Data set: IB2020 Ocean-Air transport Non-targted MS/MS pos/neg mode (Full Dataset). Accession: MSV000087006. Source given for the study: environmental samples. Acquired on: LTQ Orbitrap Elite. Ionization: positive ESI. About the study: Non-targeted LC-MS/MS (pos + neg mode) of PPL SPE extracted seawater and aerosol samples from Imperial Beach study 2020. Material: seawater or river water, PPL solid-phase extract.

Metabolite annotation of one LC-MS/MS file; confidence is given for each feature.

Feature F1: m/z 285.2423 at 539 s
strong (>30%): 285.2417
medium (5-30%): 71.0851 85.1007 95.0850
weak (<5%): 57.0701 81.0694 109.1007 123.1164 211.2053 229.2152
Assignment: Composition C17H33O3+; not identified further. Estimated probability 1.00.
Peak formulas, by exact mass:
- 57.0701 = C4H9+
- 71.0851 = C5H11+
- 81.0694 = C6H9+
- 85.1007 = C6H13+
- 95.0850 = C7H11+
- 109.1007 = C8H13+
- 123.1164 = C9H15+
- 211.2053 = C14H27O+
- 229.2152 = C14H29O2+
- 285.2417 = precursor

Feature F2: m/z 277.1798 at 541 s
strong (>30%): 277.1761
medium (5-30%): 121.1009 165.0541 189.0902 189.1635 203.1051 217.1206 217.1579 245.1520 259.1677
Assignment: Composition C17H25O3+; not identified further. Estimated probability 1.00.
Peak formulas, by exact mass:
- 121.1009 = C9H13+
- 165.0541 = C9H9O3+
- 189.0902 = C12H13O2+
- 189.1635 = C14H21+
- 203.1051 = C13H15O2+
- 217.1206 = C14H17O2+
- 217.1579 = C15H21O+
- 245.1520 = C16H21O2+
- 259.1677 = C17H23O2+
- 277.1761 = precursor

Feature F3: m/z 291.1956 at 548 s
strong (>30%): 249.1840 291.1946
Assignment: Composition C18H27O3+; not identified further. Estimated probability 1.00.
Peak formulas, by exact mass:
- 249.1840 = C16H25O2+
- 291.1946 = precursor
